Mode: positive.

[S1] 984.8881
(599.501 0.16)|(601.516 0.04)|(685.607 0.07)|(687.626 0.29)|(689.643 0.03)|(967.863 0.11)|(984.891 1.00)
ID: triacylglycerol; TG 60:4; C63H114O6; [M+NH4]+. Only the total of carbons and double bonds is known. RT = 11.1 min.
Fragment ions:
- m/z 984.891 C63H118NO6+ (precursor)
- m/z 689.643 C45H85O4+
- m/z 687.626 C45H83O4+
- m/z 601.516 C39H69O4+
- m/z 599.501 C39H67O4+

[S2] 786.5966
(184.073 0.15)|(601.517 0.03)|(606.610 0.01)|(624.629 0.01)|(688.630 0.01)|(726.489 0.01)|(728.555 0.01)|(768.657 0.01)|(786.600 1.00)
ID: phosphatidylcholine; PC 36:2; C44H84NO8P; [M+H]+. RT = 12.5 min.
Fragment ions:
- m/z 786.600 C44H85NO8P+ (precursor)
- m/z 728.555 C41H79NO7P+ (loss of C3H6O)
- m/z 624.629 C40H82NO3+ (loss of C4H3O5P)
- m/z 601.517 C39H69O4+ (loss of C5H16NO4P)
- m/z 184.073 C5H15NO4P+

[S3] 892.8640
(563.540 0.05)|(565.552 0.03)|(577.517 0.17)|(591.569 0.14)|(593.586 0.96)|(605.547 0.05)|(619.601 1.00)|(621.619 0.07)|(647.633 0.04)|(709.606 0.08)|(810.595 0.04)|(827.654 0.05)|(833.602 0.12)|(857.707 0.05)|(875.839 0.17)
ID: Best ion formula, uncertain: C57H114NO5+. RT = 11.4 min.
Fragment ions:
- m/z 875.839 C57H111O5+ (loss of NH3)
- m/z 647.633 C43H83O3+
- m/z 621.619 C41H81O3+
- m/z 619.601 C41H79O3+
- m/z 593.586 C39H77O3+
- m/z 591.569 C39H75O3+
- m/z 563.540 C37H71O3+

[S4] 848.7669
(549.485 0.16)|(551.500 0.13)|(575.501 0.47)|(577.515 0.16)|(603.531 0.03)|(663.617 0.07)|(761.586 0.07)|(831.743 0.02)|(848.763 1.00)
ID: Lipid: TG 50:2 (C53H98O6, [M+NH4]+). RT = 14.3 min.
Fragment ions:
- m/z 848.763 C53H102NO6+ (precursor)
- m/z 575.501 C37H67O4+
- m/z 551.500 C35H67O4+
- m/z 549.485 C35H65O4+

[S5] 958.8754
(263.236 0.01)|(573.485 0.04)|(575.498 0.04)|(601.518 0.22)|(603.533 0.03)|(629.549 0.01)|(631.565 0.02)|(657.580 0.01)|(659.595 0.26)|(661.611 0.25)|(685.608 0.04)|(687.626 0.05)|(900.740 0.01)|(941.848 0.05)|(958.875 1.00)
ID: Lipid: TG 58:3 (C61H112O6, [M+NH4]+). RT = 11.1 min.
Fragment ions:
- m/z 958.875 C61H116NO6+ (precursor)
- m/z 941.848 C61H113O6+ (loss of NH3)
- m/z 687.626 C45H83O4+
- m/z 661.611 C43H81O4+
- m/z 659.595 C43H79O4+
- m/z 657.580 C43H77O4+
- m/z 631.565 C41H75O4+
- m/z 629.549 C41H73O4+
- m/z 603.533 C39H71O4+
- m/z 601.518 C39H69O4+
- m/z 573.485 C37H65O4+

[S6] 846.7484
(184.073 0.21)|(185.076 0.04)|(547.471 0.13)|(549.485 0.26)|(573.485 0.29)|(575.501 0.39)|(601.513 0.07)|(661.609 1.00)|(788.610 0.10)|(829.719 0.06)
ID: Level 3: TG 50:3 | C53H96O6 | [M+NH4]+. Only the total of carbons and double bonds is known. RT = 12.2 min.
Fragment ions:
- m/z 661.609 C43H81O4+ (loss of C10H19NO2)
- m/z 575.501 C37H67O4+
- m/z 573.485 C37H65O4+
- m/z 549.485 C35H65O4+
- m/z 547.471 C35H63O4+

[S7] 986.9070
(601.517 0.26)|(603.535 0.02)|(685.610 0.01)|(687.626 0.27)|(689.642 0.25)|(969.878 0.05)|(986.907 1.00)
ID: Lipid: TG 60:3 (C63H116O6, [M+NH4]+). Only the total of carbons and double bonds is known. RT = 11.3 min.
Fragment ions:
- m/z 986.907 C63H120NO6+ (precursor)
- m/z 689.642 C45H85O4+
- m/z 687.626 C45H83O4+
- m/z 603.535 C39H71O4+
- m/z 601.517 C39H69O4+

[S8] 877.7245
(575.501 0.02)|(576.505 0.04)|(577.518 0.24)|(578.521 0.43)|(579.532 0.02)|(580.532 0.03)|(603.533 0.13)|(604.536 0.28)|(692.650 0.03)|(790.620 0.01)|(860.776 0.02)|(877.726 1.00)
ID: No confident match or formula. RT = 13.5 min

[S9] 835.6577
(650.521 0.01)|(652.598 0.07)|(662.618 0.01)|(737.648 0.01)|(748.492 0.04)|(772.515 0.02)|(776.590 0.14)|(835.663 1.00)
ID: [M+Na]+ of SM 42:2;O2, C47H93N2O6P. RT = 14.2 min.
Fragment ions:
- m/z 835.663 C47H93N2NaO6P+ (precursor)
- m/z 776.590 C44H84NNaO6P+ (loss of C3H9N)

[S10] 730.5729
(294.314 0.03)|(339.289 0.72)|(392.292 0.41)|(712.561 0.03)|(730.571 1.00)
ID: Ion formula C41H81NO7P+; adduct and structure open. Class: Glycerophospholipids. RT = 11.1 min.
Fragment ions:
- m/z 730.571 C41H81NO7P+ (precursor)
- m/z 712.561 C41H79NO6P+ (loss of H2O)
- m/z 392.292 C20H43NO4P+
- m/z 339.289 C21H39O3+
- m/z 294.314 C20H40N+

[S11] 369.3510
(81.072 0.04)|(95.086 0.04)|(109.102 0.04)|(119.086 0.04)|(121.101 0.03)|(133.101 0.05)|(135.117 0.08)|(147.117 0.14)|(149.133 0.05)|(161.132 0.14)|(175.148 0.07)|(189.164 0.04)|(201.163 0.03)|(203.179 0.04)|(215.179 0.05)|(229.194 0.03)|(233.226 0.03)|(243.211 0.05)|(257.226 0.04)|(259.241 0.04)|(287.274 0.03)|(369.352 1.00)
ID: Ion formula C27H45+; adduct and structure open. Class: Steroids and steroid derivatives. RT = 11.1 min.
Fragment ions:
- m/z 369.352 C27H45+ (precursor)
- m/z 287.274 C21H35+ (loss of C6H10)
- m/z 259.241 C19H31+ (loss of C8H14)
- m/z 257.226 C19H29+ (loss of C8H16)
- m/z 243.211 C18H27+ (loss of C9H18)
- m/z 233.226 C17H29+ (loss of C10H16)
- m/z 229.194 C17H25+ (loss of C10H20)
- m/z 215.179 C16H23+ (loss of C11H22)
- m/z 203.179 C15H23+ (loss of C12H22)
- m/z 201.163 C15H21+ (loss of C12H24)
- m/z 189.164 C14H21+ (loss of C13H24)
- m/z 175.148 C13H19+ (loss of C14H26)
- m/z 161.132 C12H17+
- m/z 149.133 C11H17+
- m/z 147.117 C11H15+
- m/z 135.117 C10H15+
- m/z 133.101 C10H13+
- m/z 121.101 C9H13+
- m/z 119.086 C9H11+
- m/z 95.086 C7H11+

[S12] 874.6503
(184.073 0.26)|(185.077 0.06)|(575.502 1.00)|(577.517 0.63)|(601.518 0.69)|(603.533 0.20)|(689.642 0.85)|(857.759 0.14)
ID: phosphatidylserine; PS 42:1; C48H92NO10P; [M+H]+. RT = 11.3 min.
Fragment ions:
- m/z 689.642 C45H85O4+ (loss of C3H8NO6P)
- m/z 603.533 C39H71O4+
- m/z 601.518 C39H69O4+
- m/z 577.517 C37H69O4+
- m/z 575.502 C37H67O4+

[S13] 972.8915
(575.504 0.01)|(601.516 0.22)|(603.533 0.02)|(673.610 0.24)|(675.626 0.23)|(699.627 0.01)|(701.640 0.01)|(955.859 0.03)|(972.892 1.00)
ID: [M+NH4]+ of TG 59:3, C62H114O6 (rule-based lipid annotation). Only the total of carbons and double bonds is known. RT = 11.2 min.
Fragment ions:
- m/z 972.892 C62H118NO6+ (precursor)
- m/z 675.626 C44H83O4+
- m/z 673.610 C44H81O4+
- m/z 603.533 C39H71O4+
- m/z 601.516 C39H69O4+

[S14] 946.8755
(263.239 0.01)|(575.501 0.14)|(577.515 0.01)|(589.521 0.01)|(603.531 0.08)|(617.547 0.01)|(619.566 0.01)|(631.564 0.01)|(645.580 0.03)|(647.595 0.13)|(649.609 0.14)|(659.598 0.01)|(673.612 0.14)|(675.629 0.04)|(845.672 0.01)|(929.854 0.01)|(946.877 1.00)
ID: Lipid: TG 57:2 (C60H112O6, [M+NH4]+). Sum composition; the individual chains are not resolved. RT = 11.2 min.
Fragment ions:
- m/z 946.877 C60H116NO6+ (precursor)
- m/z 929.854 C60H113O6+ (loss of NH3)
- m/z 675.629 C44H83O4+
- m/z 673.612 C44H81O4+
- m/z 659.598 C43H79O4+
- m/z 647.595 C42H79O4+
- m/z 645.580 C42H77O4+
- m/z 631.564 C41H75O4+
- m/z 619.566 C40H75O4+
- m/z 589.521 C38H69O4+
- m/z 575.501 C37H67O4+

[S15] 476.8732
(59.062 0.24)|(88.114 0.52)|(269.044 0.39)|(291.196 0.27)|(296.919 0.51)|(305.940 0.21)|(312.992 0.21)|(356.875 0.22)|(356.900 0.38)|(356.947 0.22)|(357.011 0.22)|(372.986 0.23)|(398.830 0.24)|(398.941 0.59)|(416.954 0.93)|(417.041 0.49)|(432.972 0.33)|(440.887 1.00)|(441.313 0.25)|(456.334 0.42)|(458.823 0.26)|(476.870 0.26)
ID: Unassigned. RT = 11.8 min

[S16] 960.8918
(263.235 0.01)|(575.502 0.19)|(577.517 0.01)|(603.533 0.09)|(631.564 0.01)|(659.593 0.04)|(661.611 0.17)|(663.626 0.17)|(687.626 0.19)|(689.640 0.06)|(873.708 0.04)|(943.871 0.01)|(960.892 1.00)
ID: Lipid: TG 58:2 (C61H114O6, [M+NH4]+). Only the total of carbons and double bonds is known. RT = 11.3 min.
Fragment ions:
- m/z 960.892 C61H118NO6+ (precursor)
- m/z 943.871 C61H115O6+ (loss of NH3)
- m/z 687.626 C45H83O4+
- m/z 663.626 C43H83O4+
- m/z 661.611 C43H81O4+
- m/z 631.564 C41H75O4+
- m/z 603.533 C39H71O4+
- m/z 577.517 C37H69O4+
- m/z 575.502 C37H67O4+

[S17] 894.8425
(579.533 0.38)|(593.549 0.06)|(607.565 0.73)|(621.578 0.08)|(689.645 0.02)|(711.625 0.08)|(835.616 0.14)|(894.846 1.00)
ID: Level 3: TG 53:0 | C56H108O6 | [M+NH4]+. RT = 11.1 min.
Fragment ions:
- m/z 894.846 C56H112NO6+ (precursor)
- m/z 607.565 C39H75O4+
- m/z 593.549 C38H73O4+
- m/z 579.533 C37H71O4+

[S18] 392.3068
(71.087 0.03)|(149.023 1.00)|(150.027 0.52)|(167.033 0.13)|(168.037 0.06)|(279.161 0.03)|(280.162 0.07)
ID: Unassigned. RT = 11.1 min

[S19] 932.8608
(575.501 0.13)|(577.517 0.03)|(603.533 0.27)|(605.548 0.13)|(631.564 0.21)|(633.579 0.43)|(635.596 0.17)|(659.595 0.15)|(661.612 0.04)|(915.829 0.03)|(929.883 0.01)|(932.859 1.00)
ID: [M+NH4]+ of TG 56:2, C59H110O6 (rule-based lipid annotation). Only the total of carbons and double bonds is known. RT = 11.1 min.
Fragment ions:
- m/z 932.859 C59H114NO6+ (precursor)
- m/z 661.612 C43H81O4+
- m/z 659.595 C43H79O4+
- m/z 635.596 C41H79O4+
- m/z 633.579 C41H77O4+
- m/z 631.564 C41H75O4+
- m/z 605.548 C39H73O4+
- m/z 603.533 C39H71O4+
- m/z 577.517 C37H69O4+
- m/z 575.501 C37H67O4+

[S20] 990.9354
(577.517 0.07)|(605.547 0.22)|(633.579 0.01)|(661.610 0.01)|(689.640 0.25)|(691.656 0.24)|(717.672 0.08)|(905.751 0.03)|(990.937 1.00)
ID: Level 3: TG 60:1 | C63H120O6 | [M+NH4]+. RT = 11.8 min.
Fragment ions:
- m/z 990.937 C63H124NO6+ (precursor)
- m/z 717.672 C47H89O4+
- m/z 661.610 C43H81O4+
- m/z 633.579 C41H77O4+
- m/z 605.547 C39H73O4+
- m/z 577.517 C37H69O4+

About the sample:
Sample: run type: pooled QC
Dataset: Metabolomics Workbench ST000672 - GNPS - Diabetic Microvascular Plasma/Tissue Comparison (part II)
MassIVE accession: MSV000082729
